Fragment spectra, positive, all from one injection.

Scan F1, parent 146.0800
strong (>30%): 82.0652 [C5H8N+ (loss of CH2O2 + H2O)] 100.0747 [C5H10NO+ (loss of CH2O2)]
medium (5-30%): 67.0422 80.0491 [C5H6N+ (loss of CH6O3)] 83.0485 [C5H7O+ (loss of CH5NO2)] 84.0442 [C4H6NO+ (loss of C2H6O2)] 97.0286 [C5H5O2+ (loss of CH7NO)] 144.1004
weak (<5%): 83.0727 101.0796
Ion C6H12NO3+, likely [M+H]+ of C6H11NO3; structure open. Class: Carboxylic acids and derivatives. Estimated probability 0.97. tR 0.3 min.
Possible structures for C6H11NO3 [M+H]+ (probability): 30% CN1CC(O)CC1C(=O)O | 9% O=C(O)C1CCC(O)CN1 | 61% other

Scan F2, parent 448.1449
strong (>30%): 124.0383 [C6H6NO2+] 286.0912 [C12H16NO7+]
medium (5-30%): 106.0282 [C6H4NO+] 109.0284 [C6H5O2+] 125.0420 127.0375 [C6H7O3+] 250.0694 [C12H12NO5+] 268.0807 [C12H14NO6+] 287.0957
weak (<5%): 85.0286 [C4H5O2+] 145.0482 [C6H9O4+] 226.0684 251.0736 269.0836
Ion C18H26NO12+, likely [M+H]+ of C18H25NO12; structure open. Estimated probability 0.99. tR 0.5 min.
Possible structures for C18H25NO12 [M+H]+ (probability): 16% O=C(OCC1OC(OC2(CO)OC(CO)C(O)C2O)C(O)C(O)C1O)c1cccnc1 (in silico) | 5% O=C(OCC1OC(OC2OC(CO)C(O)C(O)C2O)C(O)C(O)C1O)c1cccnc1 (in silico) | 79% other

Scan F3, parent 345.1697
strong (>30%): 137.0587 [C8H9O2+] 177.0898 [C11H13O2+]
medium (5-30%): 131.0485 [C9H7O+] 151.0742 [C9H11O2+] 163.0741 [C10H11O2+] 175.0750 [C11H11O2+] 178.0936 195.1008 [C11H15O3+]
weak (<5%): 103.0539 [C8H7+] 138.0621 161.0605 162.0641 299.1284 311.1258
Ion C20H25O5+, likely [M+H]+ of C20H24O5; structure open. Estimated probability 0.92. tR 4.0 min.

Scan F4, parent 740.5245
strong (>30%): 184.0720 [C5H15NO4P+] 599.5035 [C39H67O4+] 600.5048
medium (5-30%): 263.2332 [C18H31O+] 264.2390 306.2793 [C20H36NO+] 307.2895 337.2753 597.4138 598.4158 [C33H61NO6P+] 601.5077 603.5255
weak (<5%): 81.0715 597.4868
The ion is C41H75NO8P+. Class: Glycerophospholipids. Estimated probability 1.00. tR 9.2 min.

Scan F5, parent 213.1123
strong (>30%): 213.1120 [C12H13N4+ (precursor)]
medium (5-30%): 196.0867 [C12H10N3+ (loss of NH3)] 197.0896 198.0891
weak (<5%): 107.0557 108.0697 132.0506 154.0627 [C11H8N+ (loss of CH5N3)] 172.0865 [C10H10N3+ (loss of C2H3N)] 173.0844
Ion C12H13N4+, likely [M+H]+ of C12H12N4; structure open. Estimated probability 0.97. tR 3.0 min.
Possible structures for C12H12N4 [M+H]+ (probability): 46% Cc1cc2ncccc2c2nc(N)n(C)c12 | 54% other

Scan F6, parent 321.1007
strong (>30%): 124.0857 [C6H10N3+ (*Nc1nc(C)cc(C)n1)] 134.0592 [C8H8NO+ (*c1ccc(NC(C)=O)cc1)] 198.0210 [C8H8NO3S+ (*S(=O)(=O)c1ccc(NC(C)=O)cc1)] 204.0426 [C6H10N3O3S+] 255.1237 [C14H15N4O+ (loss of H2O2S)] 321.1003 [C14H17N4O3S+ (precursor)]
medium (5-30%): 108.0428 122.0713 [C6H8N3+ (*Nc1nc(C)cc(C)n1)] 123.0786 135.0616 156.0103 [C6H6NO2S+] 162.0659 [C8H8N3O+] 186.0334 213.1119 [C12H13N4+]
C14H16N4O3S, seen as [M+H]+. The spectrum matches N4-Acetylsulfamethazine, CC(=O)Nc1ccc(S(=O)(=O)Nc2nc(C)cc(C)n2)cc1 (MSI level 2). tR 3.4 min.

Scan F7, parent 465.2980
strong (>30%): 155.0089 [C3H8O5P+] 183.0409 [C5H12O5P+] 339.2889 [C21H39O3+]
medium (5-30%): 98.9838 [H4O4P+] 127.0140 [C2H8O4P+] 201.0536 340.2920
weak (<5%): 83.0860 [C6H11+] 97.1003 121.0999 [C9H13+] 135.1171 149.1301 [C11H17+] 184.0442 341.2905
Ion C23H46O7P+, likely [M+H]+ of C23H45O7P; structure open. Estimated probability 0.97. tR 7.9 min.
Possible structures for C23H45O7P [M+H]+ (probability): 48% CCCCCCCCC=CCCCCCCCC(=O)OCC(O)COP(=O)(O)OCC | 19% CCCCCCCCC=CCCCCCCCC(=O)OCC(O)COP(=O)(OC)OC | 33% other

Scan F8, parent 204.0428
strong (>30%): 95.0601 [C5H7N2+] 122.0707 [C6H8N3+ (loss of H2O3S)] 186.0324 [C6H8N3O2S+ (loss of H2O)] 204.0433 [C6H10N3O3S+ (precursor)]
medium (5-30%): 80.0503 [C5H6N+] 81.0441 [C4H5N2+] 105.0436 [C6H5N2+ (loss of H5NO3S)] 107.0595 [C6H7N2+ (loss of H3NO3S)] 124.0861 [C6H10N3+ (loss of SO3)] 125.0690 [C6H9N2O+ (loss of HNO2S)]
weak (<5%): 67.0293 [C3H3N2+] 68.0486 [C4H6N+] 123.0728 187.0304
Ion C6H10N3O3S+, likely [M+H]+ of C6H9N3O3S; structure open. Estimated probability 0.90. tR 3.0 min.

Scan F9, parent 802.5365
strong (>30%): 146.9812 [C2H5NaO4P+] 597.4892 619.4709 620.4705 [C35H68NNaO4P+] 743.4653 802.5358 [C44H78NNaO8P+ (precursor)]
medium (5-30%): 86.0962 [C5H12N+] 184.0709 463.2200 598.4988 599.4976 621.4913 744.4705 745.4714 [C41H71NaO8P+ (loss of C3H7N)]
Lipid PC 36:5 (C44H78NO8P, [M+Na]+); chains and positions are not fixed. Estimated probability 0.96. tR 8.5 min.

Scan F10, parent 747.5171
strong (>30%): 575.5042 [C37H67O4+] 576.5052
medium (5-30%): 109.1008 [C8H13+] 184.0727 239.2359 [C16H31O+] 263.2368 [C18H31O+] 313.2714 [C19H37O3+] 337.2722 [C21H37O3+] 577.5098
weak (<5%): 123.1145 148.9951 245.2266 599.4995 621.4843
Ion C40H76O10P+, likely [M+H]+ of C40H75O10P; structure open. Class: Glycerophospholipids. Estimated probability 0.94. tR 8.5 min.

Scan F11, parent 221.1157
strong (>30%): 177.0907 [C11H13O2+ (loss of C2H4O)]
medium (5-30%): 117.0677 [C9H9+] 134.0721 162.0670 175.0720 178.0934
weak (<5%): 116.0641 128.0601 133.0620 135.0798 143.0847 [C11H11+ (loss of C2H6O3)] 144.0583 147.0429 [C9H7O2+ (loss of C4H10O)] 160.0494
The ion is C13H17O3+. Estimated probability 1.00. tR 4.0 min.
Possible structures (probability): 17% COc1cc(CCC=O)cc2c1OC(C)C2 as [M+H]+ | 6% 2-methoxy-6-(oxiran-2-ylmethyl)-4-prop-2-enylphenol, C=CCc1cc(CC2CO2)c(O)c(OC)c1 as [M+H]+ | 5% 3-(2-hydroxy-3-methoxy-5-prop-2-enylphenyl)propane-1,2-diol, C=CCc1cc(CC(O)CO)c(O)c(OC)c1 as [M+H-H2O]+ | 72% other

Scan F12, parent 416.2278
strong (>30%): 216.1221 [C10H18NO4+]
medium (5-30%): 81.0689 [C6H9+] 115.0397 [C5H7O3+] 123.1171 [C9H15+] 159.0645 [C7H11O4+] 176.0914 [C7H14NO4+] 202.1059 [C9H16NO4+] 217.1238 242.1405 416.2261 [C20H34NO8+ (precursor)]
Ion C20H34NO8+, likely [M+H]+ of C20H33NO8; structure open. Estimated probability 0.98. tR 3.4 min.
Possible structures for C20H33NO8 [M+H]+ (probability): 17% COC(=O)CCC(=O)OCCN1C(C)(C)CC(OC(=O)CCC(=O)O)CC1(C)C (in silico) | 83% other

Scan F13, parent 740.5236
strong (>30%): 306.2781 [C20H36NO+] 599.5034 [C39H67O4+] 600.5056 [C35H71NO4P+]
medium (5-30%): 184.0736 263.2386 307.2814 337.2715 [C21H37O3+] 601.5145 [C39H69O4+]
weak (<5%): 95.0852 [C7H11+] 109.0993 [C8H13+] 123.1154 [C9H15+] 137.1307 338.2756 597.4868
The ion is C41H75NO8P+. Class: Glycerophospholipids. Estimated probability 1.00. tR 8.8 min.

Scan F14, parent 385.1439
strong (>30%): 198.1015 214.0965 [C12H12N3O+]
medium (5-30%): 124.0856 [C6H10N3+] 199.1050 200.1170 [C12H14N3+] 204.0423 215.0998 319.1655 [C18H19N6+ (loss of H2O2S)] 385.1428 [C18H21N6O2S+ (precursor)]
weak (<5%): 122.0698 186.0322 186.1011 201.1198 262.0641 [C12H12N3O2S+]
Ion C18H21N6O2S+, likely [M+H]+ of C18H20N6O2S; structure open. Class: Benzene and substituted derivatives. Estimated probability 0.97. tR 4.9 min.
Possible structures for C18H20N6O2S [M+H]+ (probability): 23% Cc1cc(C)nc(Nc2ccc(S(=O)(=O)Nc3nc(C)cc(C)n3)cc2)n1 (in silico) | 77% other

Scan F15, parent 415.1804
strong (>30%): 85.0279 [C4H5O2+] 127.0372 [C6H7O3+] 145.0484 [C6H9O4+]
medium (5-30%): 73.0663 97.0289 [C5H5O2+] 109.0258 115.0355 128.0418 146.0530 163.0598 [C6H11O5+] 253.1274 [C10H21O7+]
weak (<5%): 81.0328 [C5H5O+] 99.0434
Ion C16H31O12+, likely [M+H]+ of C16H30O12; structure open. Estimated probability 0.98. tR 0.4 min.

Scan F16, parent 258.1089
strong (>30%): 104.1061 [C5H14NO+] 124.9984 [C2H6O4P+] 184.0717 [C5H15NO4P+ (loss of C3H6O2)]
medium (5-30%): 86.0964 [C5H12N+] 97.0279 98.9847 [H4O4P+] 166.0647 185.0789
weak (<5%): 130.0842
[M]+, C8H21NO6P, C[N+](C)(C)CCOP(=O)(O)OCC(O)CO, Glycero-3-phosphocholine [level 2]. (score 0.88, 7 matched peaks). tR 0.3 min.

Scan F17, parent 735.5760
strong (>30%): 379.2812
medium (5-30%): 380.2853 599.5039 [C39H67O4+]
weak (<5%): 134.9825 184.0710 306.2755 337.2688 381.2910 600.5105
The ion is C42H80NaO8+. Class: Glycerolipids. Estimated probability 0.95. tR 8.6 min.

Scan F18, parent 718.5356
strong (>30%): 575.5040 [C37H67O4+] 576.5056
medium (5-30%): 148.9969 239.2387 577.5165 [C37H69O4+] 578.5231 [C33H73NO4P+] 597.4851 [C32H70O7P+]
weak (<5%): 109.1000 [C8H13+] 123.1137 263.2361 [C18H31O+] 282.2776 306.2803 313.2733 337.2698
The ion is C39H77NO8P+. Estimated probability 0.93. tR 9.4 min.

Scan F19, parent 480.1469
strong (>30%): 480.1488 [C20H27NNaO11+ (precursor)]
medium (5-30%): 347.0949 374.1086 [C15H20NO10+]
weak (<5%): 201.0382 [C8H9O6+] 348.0910 349.0931 375.1091
[M+Na]+ of amygdalin (C20H27NO11); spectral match. N#CC(OC1OC(COC2OC(CO)C(O)C(O)C2O)C(O)C(O)C1O)c1ccccc1 Stereochemistry is not determined. Compound class: Organic oxygen compounds / Organooxygen compounds. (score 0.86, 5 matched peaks). tR 2.4 min.

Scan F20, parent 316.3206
strong (>30%): 316.3205 [C19H42NO2+ (precursor)]
medium (5-30%): 88.0753 106.0864 298.3095 [C19H40NO+ (loss of H2O)]
weak (<5%): 70.0652 102.0902 254.2823 [C17H36N+ (loss of C2H6O2)] 272.2939 [C17H38NO+ (loss of C2H4O)] 299.3125
The ion is C19H42NO2+. Estimated probability 1.00. tR 6.8 min.

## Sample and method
Source given for the study: food metagenome
Acquired on: maXis
Preparation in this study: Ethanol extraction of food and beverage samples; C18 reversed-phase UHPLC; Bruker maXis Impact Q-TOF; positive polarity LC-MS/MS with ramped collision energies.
Material: food and beverage
Extract: ethanol
Method: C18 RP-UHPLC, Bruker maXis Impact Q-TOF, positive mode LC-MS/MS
Data set: Global Foodomics dataset 3500
Repository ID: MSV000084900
